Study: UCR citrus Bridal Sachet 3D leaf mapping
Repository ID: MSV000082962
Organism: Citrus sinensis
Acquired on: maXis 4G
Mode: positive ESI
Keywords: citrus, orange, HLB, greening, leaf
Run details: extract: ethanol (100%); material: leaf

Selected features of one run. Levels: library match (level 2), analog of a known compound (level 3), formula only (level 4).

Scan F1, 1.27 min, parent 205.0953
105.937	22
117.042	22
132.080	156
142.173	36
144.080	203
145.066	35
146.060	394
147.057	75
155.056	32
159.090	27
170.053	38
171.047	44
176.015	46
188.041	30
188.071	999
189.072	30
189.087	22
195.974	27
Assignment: [M+H]+ of Tryptophan (C11H12N2O2); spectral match. NC(Cc1c[nH]c2ccccc12)C(=O)O The spectrum does not separate it from O=C(O)CNCc1c[nH]c2ccccc12. Belongs to Indoles and derivatives.
Peaks:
- 188.071: C11H10NO2+ (NH3 lost)
- 159.090: C10H11N2+ (CH2O2 lost)
- 146.060: C9H8NO+ (C2H5NO lost)
- 144.080: C10H10N+ (CH3NO2 lost)
- 132.080: C9H10N+ (C2H3NO2 lost)

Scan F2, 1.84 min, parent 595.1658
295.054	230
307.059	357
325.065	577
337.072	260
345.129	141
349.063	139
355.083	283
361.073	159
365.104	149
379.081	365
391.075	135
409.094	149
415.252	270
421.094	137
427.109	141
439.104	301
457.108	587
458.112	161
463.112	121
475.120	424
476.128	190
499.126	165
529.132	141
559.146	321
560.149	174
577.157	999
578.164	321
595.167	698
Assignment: [M+H]+ of C27H30O15. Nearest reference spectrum Vicenin 2, O=c1cc(-c2ccc(O)cc2)oc2c(C3OC(CO)C(O)C(O)C3O)c(O)c(C3OC(CO)C(O)C(O)C3O)c(O)c12; the fit is partial, so an isomer is as likely. Compound class: Phenylpropanoids and polyketides / Flavonoids.
Peaks:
- 595.167: C27H31O15+ (precursor)
- 577.157: C27H29O14+ (H2O lost)
- 559.146: C27H27O13+ (2 H2O lost)
- 529.132: C26H25O12+ (CH6O3 lost)
- 499.126: C25H23O11+ (C2H8O4 lost)
- 475.120: C23H23O11+
- 457.108: C23H21O10+
- 439.104: C16H23O14+
- 421.094: C16H21O13+
- 409.094: C15H21O13+
- 361.073: C14H17O11+
- 307.059: C18H11O5+

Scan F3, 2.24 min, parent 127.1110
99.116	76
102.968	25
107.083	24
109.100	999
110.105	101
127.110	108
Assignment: Likely formula C8H14O ([M+H]+, ion C8H15O+).
Peaks:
- 127.110: C8H15O+ (precursor)
- 109.100: C8H13+ (H2O lost)
- 99.116: C7H15+ (CO lost)

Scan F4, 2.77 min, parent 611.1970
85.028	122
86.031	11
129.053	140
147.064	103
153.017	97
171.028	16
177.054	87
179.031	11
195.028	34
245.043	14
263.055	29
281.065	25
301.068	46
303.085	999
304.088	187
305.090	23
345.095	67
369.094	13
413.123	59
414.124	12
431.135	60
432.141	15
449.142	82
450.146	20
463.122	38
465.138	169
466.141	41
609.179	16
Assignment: C28H34O15, seen as [M+H]+. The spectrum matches Hesperidin, COc1ccc(C2CC(=O)c3c(O)cc(OC4OC(COC5OC(C)C(O)C(O)C5O)C(O)C(O)C4O)cc3O2)cc1O (MSI level 2). Ambiguous: 7-[(2-O-alpha-L-Rhamnopyranosyl-beta-D-glucopyranosyl)oxy]-4',5-dihydroxy-3'-methoxyflavanone (COc1cc(C2CC(=O)c3c(O)cc(OC4OC(CO)C(O)C(O)C4OC4OC(C)C(O)C(O)C4O)cc3O2)ccc1O) fits too. Belongs to Phenylpropanoids and polyketides / Flavonoids.
Peaks:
- 465.138: C22H25O11+
- 449.142: C22H25O10+
- 431.135: C22H23O9+
- 413.123: C22H21O8+
- 369.094: C20H17O7+
- 345.095: C18H17O7+
- 303.085: C16H15O6+
- 263.055: C13H11O6+
- 245.043: C13H9O5+
- 195.028: C9H7O5+
- 177.054: C10H9O3+
- 153.017: C7H5O4+
- 147.064: C6H11O4+
- 129.053: C6H9O3+
- 85.028: C4H5O2+

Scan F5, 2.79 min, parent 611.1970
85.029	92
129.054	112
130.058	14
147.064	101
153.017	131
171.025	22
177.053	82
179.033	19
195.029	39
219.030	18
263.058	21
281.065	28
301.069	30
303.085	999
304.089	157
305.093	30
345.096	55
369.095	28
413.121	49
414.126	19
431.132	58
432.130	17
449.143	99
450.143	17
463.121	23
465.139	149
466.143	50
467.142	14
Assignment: Putatively Hesperidin (C28H34O15, [M+H]+): COc1ccc(C2CC(=O)c3c(O)cc(OC4OC(COC5OC(C)C(O)C(O)C5O)C(O)C(O)C4O)cc3O2)cc1O The isomer 7-[(2-O-alpha-L-Rhamnopyranosyl-beta-D-glucopyranosyl)oxy]-4',5-dihydroxy-3'-methoxyflavanone (COc1cc(C2CC(=O)c3c(O)cc(OC4OC(CO)C(O)C(O)C4OC4OC(C)C(O)C(O)C4O)cc3O2)ccc1O) fits about as well. Belongs to Phenylpropanoids and polyketides > Flavonoids.
Peaks:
- 465.139: C22H25O11+
- 449.143: C22H25O10+
- 431.132: C22H23O9+
- 413.121: C22H21O8+
- 369.095: C20H17O7+
- 345.096: C18H17O7+
- 303.085: C16H15O6+
- 263.058: C6H15O11+
- 195.029: C9H7O5+
- 179.033: C9H7O4+
- 177.053: C10H9O3+
- 153.017: C7H5O4+
- 147.064: C6H11O4+
- 129.054: C6H9O3+
- 85.029: C4H5O2+

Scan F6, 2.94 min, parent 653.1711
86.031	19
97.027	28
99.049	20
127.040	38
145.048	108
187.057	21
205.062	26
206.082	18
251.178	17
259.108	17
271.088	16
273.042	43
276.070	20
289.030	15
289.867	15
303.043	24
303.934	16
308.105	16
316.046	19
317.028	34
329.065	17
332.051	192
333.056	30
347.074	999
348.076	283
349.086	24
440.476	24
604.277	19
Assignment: Composition C29H33O17+; not identified further.
Peaks:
- 347.074: C17H15O8+
- 273.042: C7H13O11+
- 145.048: C6H9O4+

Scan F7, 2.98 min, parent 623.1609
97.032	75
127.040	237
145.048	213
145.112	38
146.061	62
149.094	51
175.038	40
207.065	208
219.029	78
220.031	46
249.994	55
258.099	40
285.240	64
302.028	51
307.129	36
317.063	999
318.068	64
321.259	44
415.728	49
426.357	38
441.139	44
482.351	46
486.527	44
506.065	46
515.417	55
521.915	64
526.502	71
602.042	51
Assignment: Composition C28H31O16+; not identified further. Likely class: Flavonoids.
Chance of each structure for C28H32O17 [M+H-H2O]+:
- Isorhamnetin 3-gentiobioside, COc1cc(-c2oc3cc(O)cc(O)c3c(=O)c2OC2OC(COC3OC(CO)C(O)C(O)C3O)C(O)C(O)C2O)ccc1O (6%)
- COc1cc(O)c2c(=O)c(OC3OC(CO)C(OC4OC(CO)C(O)C(O)C4O)C(O)C3O)c(-c3ccc(O)c(O)c3)oc2c1 (4%)
- other (90%)
Peaks:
- 441.139: C20H25O11+
- 317.063: C16H13O7+
- 219.029: C11H7O5+
- 207.065: C11H11O4+
- 175.038: C10H7O3+
- 145.048: C6H9O4+
- 127.040: C6H7O3+

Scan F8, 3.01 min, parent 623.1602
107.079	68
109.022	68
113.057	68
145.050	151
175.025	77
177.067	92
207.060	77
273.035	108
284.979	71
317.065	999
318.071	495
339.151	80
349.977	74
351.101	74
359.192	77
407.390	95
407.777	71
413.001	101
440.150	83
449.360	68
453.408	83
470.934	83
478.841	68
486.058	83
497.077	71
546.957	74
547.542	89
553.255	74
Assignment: Composition C28H31O16+; not identified further.
Chance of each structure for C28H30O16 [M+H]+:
- COc1cc(-c2oc3cc(O)cc(O)c3c(=O)c2OC2OC(COC(=O)CC(C)(O)CC(=O)O)C(O)C(O)C2O)ccc1O (10%)
- other (90%)
Peaks:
- 413.001: C15H9O14+
- 317.065: C16H13O7+
- 145.050: C6H9O4+
